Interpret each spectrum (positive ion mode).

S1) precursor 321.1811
(163.039) 100 (C9H7O3+ (loss of C8H18N2O)); (321.181) 47 (precursor); (72.081) 38 (C4H10N+); (142.123) 30 (C8H16NO+ (loss of C9H9NO3)); (159.150) 29 (C8H19N2O+ (loss of C9H6O3)); (145.029) 14 (C9H5O2+ (loss of C8H20N2O2)); (135.044) 12 (C8H7O2+ (loss of C9H18N2O2)); (234.113) 11 (C13H16NO3+ (loss of C4H9NO)); (117.034) 5 (C8H5O+); (89.039) 3; (70.065) 2; (267.135) 2; (84.081) 1; (98.096) 1
Best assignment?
The ion is C17H25N2O4+. Confidence 1.00. Retention 1.3 min.

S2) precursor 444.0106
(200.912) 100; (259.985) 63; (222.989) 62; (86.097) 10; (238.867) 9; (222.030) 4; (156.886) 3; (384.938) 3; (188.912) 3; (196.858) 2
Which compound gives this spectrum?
Unassigned. Retention 1.1 min.

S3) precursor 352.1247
(352.124) 100 (precursor); (316.103) 49 (C13H18NO8+ (loss of 2 H2O)); (96.045) 33 (C5H6NO+); (334.114) 32 (C13H20NO9+ (loss of H2O)); (298.092) 26 (C13H16NO7+ (loss of 3 H2O)); (158.045) 17 (C6H8NO4+ (loss of C7H14O6)); (95.049) 10 (C6H7O+); (97.029) 8 (C5H5O2+); (176.056) 6 (C6H10NO5+ (loss of C7H12O5)); (241.095) 6 (C11H15NO5+•); (140.071) 5 (C7H10NO2+); (81.034) 5 (C5H5O+); (208.013) 4; (141.055) 4 (C7H9O3+)
Best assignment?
The ion is C13H22NO10+. Confidence 0.97. Retention 1.2 min.

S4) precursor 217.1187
(154.087) 100 (C8H12NO2+ (loss of CH5NO2)); (130.050) 39 (C5H8NO3+ (loss of C4H9NO)); (126.092) 30 (C7H12NO+ (loss of C2H5NO3)); (200.092) 22 (C9H14NO4+ (loss of NH3)); (84.045) 11 (C4H6NO+ (loss of C5H11NO3)); (217.119) 8 (precursor); (171.113) 7 (C8H15N2O2+ (loss of CH2O2)); (88.076) 5 (C4H10NO+ (loss of C5H7NO3)); (85.029) 4 (C4H5O2+ (loss of C5H12N2O2)); (102.055) 3; (108.081) 3; (182.082) 2; (172.097) 2; (136.076) 1
What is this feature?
C9H17N2O4+; most likely C9H16N2O4 as [M+H]+. No structure assigned. Confidence 0.99. Retention 1.4 min.
Possible structures for C9H16N2O4 [M+H]+ (probability): CC(=O)C(C)NC(CCC(N)=O)C(=O)O (in silico) (0.15); 5-amino-2-morpholin-4-yl-5-oxopentanoic acid, NC(=O)CCC(C(=O)O)N1CCOCC1 (0.13); not listed (0.72)

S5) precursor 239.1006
(239.101) 100 (precursor); (177.100) 50 (C8H14N2NaO+ (loss of CH2O3)); (222.074) 37 (C9H13NNaO4+ (loss of NH3)); (221.090) 35 (C9H14N2NaO3+ (loss of H2O)); (124.037) 18 (C4H7NNaO2+ (loss of C5H9NO2)); (106.027) 13 (C4H5NNaO+ (loss of C5H11NO3)); (151.039) 11 (C8H7O3+ (loss of CH9N2NaO)); (136.076) 8 (C8H10NO+ (loss of CH6NNaO3)); (195.111) 8 (C8H16N2NaO2+ (loss of CO2)); (152.032) 7 (C5H7NNaO3+ (loss of C4H9NO)); (152.069) 5 (C6H11NNaO2+ (loss of C3H5NO2)); (222.109) 4; (81.019) 4 (CH5O4+ (loss of C8H11N2Na)); (154.049) 4 (C5H9NNaO3+ (loss of C4H7NO))
Annotation?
C9H16N2NaO4+; most likely C9H16N2O4 as [M+Na]+. No structure assigned. Class: Carboxylic acids and derivatives. Confidence 0.99. Retention 1.3 min.

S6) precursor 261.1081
(81.034) 100 (C5H5O+ (loss of C5H12N2O5)); (130.050) 71 (C5H8NO3+ (loss of C5H9NO3)); (208.061) 59 (C10H10NO4+ (loss of 2 H2O + NH3)); (97.029) 52 (C5H5O2+ (loss of C5H12N2O4)); (84.045) 32 (C4H6NO+ (loss of C6H11NO5)); (179.082) 31 (C9H11N2O2+ (loss of CH6O4)); (180.066) 29 (C9H10NO3+ (loss of CH7NO3)); (162.055) 28 (C9H8NO2+ (loss of CH9NO4)); (243.098) 24 (C10H15N2O5+ (loss of H2O)); (225.088) 21 (C10H13N2O4+ (loss of 2 H2O)); (134.060) 21 (C8H8NO+ (loss of C2H9NO5)); (226.072) 17 (C10H12NO5+ (loss of H2O + NH3)); (164.071) 16 (C9H10NO2+ (loss of CH7NO4)); (136.076) 15 (C8H10NO+ (loss of C2H7NO5))
Which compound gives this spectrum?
C10H17N2O6+; most likely C10H16N2O6 as [M+H]+. No structure assigned. Class: Carboxylic acids and derivatives. Confidence 0.97. Retention 1.2 min.

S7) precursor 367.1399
(184.074) 100 (C5H15NO4P+ (loss of C5H14NO4P)); (104.107) 44 (C5H14NO+); (86.097) 19 (C5H12N+); (125.000) 11 (C2H6O4P+); (367.141) 4 (precursor); (198.090) 1
Annotation?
The ion is C10H29N2O8P2+. Another ion of the same compound would help confirm this. Confidence 0.94. Retention 1.1 min.

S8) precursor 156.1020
(156.102) 100 (precursor); (138.092) 65 (C8H12NO+ (loss of H2O)); (86.060) 52 (C4H8NO+ (loss of C4H6O)); (110.097) 47 (C7H12N+ (loss of CH2O2)); (110.071) 22; (84.045) 6 (C4H6NO+ (loss of C4H8O)); (70.065) 5 (C4H8N+ (loss of C4H6O2)); (87.044) 4 (C4H7O2+ (loss of C4H7N)); (93.070) 3 (C7H9+ (loss of CH5NO2)); (96.081) 3 (C6H10N+ (loss of C2H4O2)); (74.097) 3 (C4H12N+ (loss of C4H2O2)); (82.065) 2; (130.063) 2; (88.076) 2
Which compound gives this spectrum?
The ion is C8H14NO2+. Confidence 1.00. Retention 1.1 min.

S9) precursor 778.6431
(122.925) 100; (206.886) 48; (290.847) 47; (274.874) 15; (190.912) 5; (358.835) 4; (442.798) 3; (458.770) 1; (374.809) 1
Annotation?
No confident match or formula. Retention 1.0 min.

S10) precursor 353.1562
(208.061) 100 (C10H10NO4+ (loss of C3H15NO5)); (174.076) 95 (C7H12NO4+ (loss of C6H13NO5)); (269.113) 82 (C12H17N2O5+ (loss of CH8O4)); (128.071) 67 (C6H10NO2+); (130.087) 40 (C6H12NO2+); (317.135) 38 (C13H21N2O7+ (loss of 2 H2O)); (335.146) 28 (C13H23N2O8+ (loss of H2O)); (97.029) 24 (C5H5O2+); (81.034) 20 (C5H5O+); (196.061) 20; (238.071) 19 (C11H12NO5+ (loss of C2H13NO4)); (299.124) 19 (C13H19N2O6+ (loss of 3 H2O)); (84.045) 18 (C4H6NO+); (256.082) 15 (C11H14NO6+ (loss of C2H11NO3))
What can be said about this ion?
C13H25N2O9+; most likely C13H24N2O9 as [M+H]+. No structure assigned. Confidence 0.98. Retention 1.2 min.

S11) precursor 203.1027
(144.066) 100 (C6H10NO3+ (loss of C2H5NO)); (98.060) 96 (C5H8NO+ (loss of C3H7NO3)); (157.097) 20 (C7H13N2O2+ (loss of CH2O2)); (140.071) 16 (C7H10NO2+ (loss of CH5NO2)); (203.103) 13 (precursor); (86.097) 6 (C5H12N+ (loss of C3H3NO4)); (71.050) 5 (C4H7O+ (loss of C4H8N2O3)); (87.068) 5; (100.076) 5 (C5H10NO+ (loss of C3H5NO3)); (114.092) 5 (C6H12NO+ (loss of C2H3NO3)); (70.066) 4; (84.045) 4; (186.077) 4; (126.055) 3
Which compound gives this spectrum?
The ion is C8H15N2O4+. Class: Carboxylic acids and derivatives. Confidence 1.00. Retention 1.2 min.

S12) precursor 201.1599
(114.092) 100 (C6H12NO+ (loss of C4H9NO)); (155.090) 71; (201.160) 57 (precursor); (72.081) 22 (C4H10N+ (loss of C6H11NO2)); (127.095) 19; (142.123) 13 (C8H16NO+ (loss of C2H5NO)); (70.066) 12 (C4H8N+ (loss of C6H13NO2)); (154.087) 9; (72.045) 8 (C3H6NO+ (loss of C7H15NO)); (183.150) 8 (C10H19N2O+ (loss of H2O)); (126.091) 6 (C7H12NO+ (loss of C3H9NO)); (84.045) 5 (C4H6NO+ (loss of C6H15NO)); (124.112) 4; (85.048) 3
What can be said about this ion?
C10H21N2O2+; most likely C10H20N2O2 as [M+H]+. No structure assigned. Confidence 0.98. Retention 1.2 min.

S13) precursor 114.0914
(70.066) 100 (C4H8N+ (loss of C2H4O)); (114.092) 76 (precursor); (96.081) 33 (C6H10N+ (loss of H2O)); (86.097) 27 (C5H12N+ (loss of CO)); (71.073) 11; (94.065) 10; (79.055) 6 (C6H7+ (loss of H2O + NH3)); (71.050) 5 (C4H7O+ (loss of C2H5N)); (81.058) 4; (72.081) 4 (C4H10N+ (loss of C2H2O)); (97.065) 3; (86.060) 2; (72.937) 2; (72.045) 2
What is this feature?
The ion is C6H12NO+. Confidence 1.00. May be an in-source fragment of S12. Retention 1.2 min.

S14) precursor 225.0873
(208.061) 100 (C10H10NO4+ (loss of NH3)); (81.034) 63 (C5H5O+ (loss of C5H8N2O3)); (134.060) 62 (C8H8NO+ (loss of C2H5NO3)); (162.055) 36 (C9H8NO2+ (loss of CH5NO2)); (130.050) 28 (C5H8NO3+ (loss of C5H5NO)); (84.045) 22 (C4H6NO+ (loss of C6H7NO3)); (225.088) 18 (precursor); (180.066) 16 (C9H10NO3+ (loss of CH3NO)); (96.045) 16 (C5H6NO+ (loss of C5H7NO3)); (179.081) 15 (C9H11N2O2+ (loss of CH2O2)); (136.076) 12 (C8H10NO+ (loss of C2H3NO3)); (106.065) 10 (C7H8N+ (loss of C3H5NO4)); (161.071) 7 (C9H9N2O+ (loss of CH2O2 + H2O)); (85.029) 6 (C4H5O2+ (loss of C6H8N2O2))
Identity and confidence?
The ion is C10H13N2O4+. Class: Carboxylic acids and derivatives. Confidence 1.00. Retention 1.2 min.

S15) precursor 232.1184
(154.087) 100 (C8H12NO2+ (loss of C2H6O3)); (126.092) 43 (C7H12NO+ (loss of C3H6O4)); (186.113) 41 (C9H16NO3+ (loss of CH2O2)); (232.118) 30 (precursor); (84.045) 13 (C4H6NO+ (loss of C6H12O4)); (214.108) 12 (C10H16NO4+ (loss of H2O)); (200.092) 10 (C9H14NO4+ (loss of CH4O)); (168.102) 10 (C9H14NO2+ (loss of CH2O2 + H2O)); (108.081) 10; (145.050) 9 (C6H9O4+ (loss of C4H9NO)); (172.097) 7 (C8H14NO3+ (loss of C2H4O2)); (85.029) 6 (C4H5O2+ (loss of C6H13NO3)); (87.068) 5; (130.050) 4 (C5H8NO3+ (loss of C5H10O2))
Which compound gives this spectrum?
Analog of Glutamic acid gamma methyl ester (COC(=O)CCC(N)C(=O)O); mass difference +70.0419, +C4H6O. 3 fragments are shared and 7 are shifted. Ion C10H18NO5+, neutral C10H17NO5. The scaffold is a hypothesis. Retention 1.3 min.

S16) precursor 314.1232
(121.065) 100 (C8H9O+ (loss of C6H11NO6)); (296.113) 28 (C14H18NO6+ (loss of H2O)); (314.123) 28 (precursor); (278.103) 22 (C14H16NO5+ (loss of 2 H2O)); (96.045) 7 (C5H6NO+); (107.049) 6 (C7H7O+); (93.070) 6 (C7H9+); (154.050) 5 (C7H8NO3+ (loss of C7H12O4)); (84.045) 5 (C4H6NO+); (158.045) 4; (103.054) 4; (91.054) 3; (176.056) 3; (152.057) 3
Best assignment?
C14H20NO7+; most likely C14H19NO7 as [M+H]+. No structure assigned. Confidence 0.82. Retention 1.3 min.

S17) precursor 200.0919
(154.087) 100 (C8H12NO2+ (loss of CH2O2)); (126.092) 33 (C7H12NO+ (loss of C2H2O3)); (200.092) 16 (precursor); (84.045) 10 (C4H6NO+ (loss of C5H8O3)); (130.050) 4 (C5H8NO3+ (loss of C4H6O)); (108.081) 3; (136.076) 2; (182.082) 2; (71.050) 1
Best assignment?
The ion is C9H14NO4+. Class: Carboxylic acids and derivatives. Confidence 1.00. Retention 1.4 min.

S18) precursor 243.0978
(81.034) 100 (C5H5O+ (loss of C5H10N2O4)); (130.050) 46 (C5H8NO3+ (loss of C5H7NO2)); (97.029) 45 (C5H5O2+ (loss of C5H10N2O3)); (208.061) 36 (C10H10NO4+ (loss of H2O + NH3)); (179.082) 27 (C9H11N2O2+ (loss of CH2O2 + H2O)); (134.060) 26 (C8H8NO+ (loss of C2H7NO4)); (162.055) 26 (C9H8NO2+ (loss of CH7NO3)); (84.045) 23 (C4H6NO+ (loss of C6H9NO4)); (180.066) 15 (C9H10NO3+ (loss of CH5NO2)); (164.071) 12 (C9H10NO2+ (loss of CH5NO3)); (136.076) 11 (C8H10NO+ (loss of C2H5NO4)); (85.029) 9 (C4H5O2+ (loss of C6H10N2O3)); (226.072) 8 (C10H12NO5+ (loss of NH3)); (161.071) 8 (C9H9N2O+ (loss of CH6O4))
Which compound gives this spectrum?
The ion is C10H15N2O5+. Class: Carboxylic acids and derivatives. Confidence 0.99. Retention 1.2 min.

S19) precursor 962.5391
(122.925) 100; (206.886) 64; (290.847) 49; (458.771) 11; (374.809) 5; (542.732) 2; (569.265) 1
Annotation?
No annotation. Retention 1.0 min.

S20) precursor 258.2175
(258.218) 100 (precursor); (171.150) 50 (C9H19N2O+ (loss of C4H9NO)); (100.076) 43 (C5H10NO+ (loss of C8H18N2O)); (128.107) 42 (C7H14NO+ (loss of C6H14N2O)); (157.134) 40 (C8H17N2O+ (loss of C5H11NO)); (142.123) 37 (C8H16NO+ (loss of C5H12N2O)); (114.092) 31 (C6H12NO+ (loss of C7H16N2O)); (102.092) 23 (C5H12NO+ (loss of C8H16N2O)); (84.081) 21 (C5H10N+ (loss of C8H18N2O2)); (240.208) 21 (C13H26N3O+ (loss of H2O)); (70.066) 17 (C4H8N+ (loss of C9H20N2O2)); (112.112) 13 (C7H14N+ (loss of C6H14N2O2)); (112.076) 12 (C6H10NO+ (loss of C7H18N2O)); (72.081) 10 (C4H10N+ (loss of C9H18N2O2))
Which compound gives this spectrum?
Tentative composition C13H28N3O2+. Confidence 0.50. Retention 1.1 min.
Possible structures for C13H27N3O2 [M+H]+ (probability): CCCC(=O)NCCCNCCCCNC(C)=O (in silico) (0.12); not listed (0.88)

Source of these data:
Sample origin: Solanum lycopersicum
Mass spectrometer: Q Exactive
Material: Core
Extract: methanol-water (1:1)
Method: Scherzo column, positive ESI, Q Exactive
Study: Tomato Endophyte Positive Mode
